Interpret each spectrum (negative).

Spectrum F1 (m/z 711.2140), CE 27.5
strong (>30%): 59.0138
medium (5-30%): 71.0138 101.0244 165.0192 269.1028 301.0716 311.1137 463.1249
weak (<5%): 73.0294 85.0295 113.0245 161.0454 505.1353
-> C32H39O18-; most likely C31H38O16 as [M+HCOO]-. No structure assigned.
Fragment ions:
- 463.1249: C22H23O11-
- 311.1137: C15H19O7-
- 301.0716: C16H13O6-
- 269.1028: C13H17O6-
- 165.0192: C8H5O4-
- 161.0454: C6H9O5-
- 101.0244: C4H5O3-
- 85.0295: C4H5O2-
- 71.0138: C3H3O2-
- 59.0138: C2H3O2-

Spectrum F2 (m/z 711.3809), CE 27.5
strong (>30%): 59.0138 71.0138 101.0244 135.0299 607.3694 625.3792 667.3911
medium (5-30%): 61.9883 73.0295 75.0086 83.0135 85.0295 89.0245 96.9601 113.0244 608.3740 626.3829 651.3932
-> Ion formula C33H59O16-; adduct and structure open.
Fragment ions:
- 667.3911: C32H59O14- (loss of CO2)
- 625.3792: C30H57O13- (loss of C3H2O3)
- 607.3694: C30H55O12- (loss of C3H4O4)
- 135.0299: C4H7O5-
- 113.0244: C5H5O3-
- 101.0244: C4H5O3-
- 89.0245: C3H5O3-
- 85.0295: C4H5O2-
- 83.0135: C4H3O2-
- 75.0086: C2H3O3-
- 73.0295: C3H5O2-
- 71.0138: C3H3O2-
- 59.0138: C2H3O2-

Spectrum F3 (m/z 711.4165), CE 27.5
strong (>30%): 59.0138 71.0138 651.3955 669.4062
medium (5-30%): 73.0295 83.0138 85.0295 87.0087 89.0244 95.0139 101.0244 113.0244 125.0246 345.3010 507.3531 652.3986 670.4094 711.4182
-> Ion formula C34H63O15-; adduct and structure open.
Fragment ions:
- 711.4182: C34H63O15- (precursor)
- 669.4062: C32H61O14- (loss of C2H2O)
- 651.3955: C32H59O13- (loss of C2H4O2)
- 507.3531: C26H51O9-
- 345.3010: C20H41O4-
- 125.0246: C6H5O3-
- 113.0244: C5H5O3-
- 101.0244: C4H5O3-
- 95.0139: C5H3O2-
- 89.0244: C3H5O3-
- 87.0087: C3H3O3-
- 85.0295: C4H5O2-
- 83.0138: C4H3O2-
- 73.0295: C3H5O2-
- 71.0138: C3H3O2-
- 59.0138: C2H3O2-

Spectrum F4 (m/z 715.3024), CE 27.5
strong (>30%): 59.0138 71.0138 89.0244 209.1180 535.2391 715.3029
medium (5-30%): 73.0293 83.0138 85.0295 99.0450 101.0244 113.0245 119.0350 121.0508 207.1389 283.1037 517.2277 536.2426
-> Level 4: C30H51O19-.
Fragment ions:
- 715.3029: C30H51O19- (precursor)
- 535.2391: C24H39O13- (loss of C6H12O6)
- 517.2277: C24H37O12- (loss of C6H14O7)
- 283.1037: C10H19O9-
- 209.1180: C12H17O3-
- 207.1389: C13H19O2-
- 121.0508: C4H9O4-
- 119.0350: C4H7O4-
- 113.0245: C5H5O3-
- 101.0244: C4H5O3-
- 99.0450: C5H7O2-
- 89.0244: C3H5O3-
- 85.0295: C4H5O2-
- 83.0138: C4H3O2-
- 73.0293: C3H5O2-
- 71.0138: C3H3O2-
- 59.0138: C2H3O2-

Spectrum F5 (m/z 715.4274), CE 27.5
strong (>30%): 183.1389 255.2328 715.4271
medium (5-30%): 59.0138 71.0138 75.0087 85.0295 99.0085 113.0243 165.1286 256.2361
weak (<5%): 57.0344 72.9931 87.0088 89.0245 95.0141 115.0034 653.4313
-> C37H63O13-; most likely C37H64O13 as [M-H]-. No structure assigned.
Fragment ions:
- 715.4271: C37H63O13- (precursor)
- 255.2328: C16H31O2-
- 183.1389: C11H19O2-
- 165.1286: C11H17O-
- 115.0034: C4H3O4-
- 113.0243: C5H5O3-
- 99.0085: C4H3O3-
- 95.0141: C5H3O2-
- 87.0088: C3H3O3-
- 85.0295: C4H5O2-
- 75.0087: C2H3O3-
- 72.9931: C2HO3-
- 71.0138: C3H3O2-
- 59.0138: C2H3O2-

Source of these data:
Organism listed for the study: Erythrina variegata
Acquired on: Q Exactive
Data set: Reference metabolome of Erythrina variegata, several tissues, redundant spectra removed
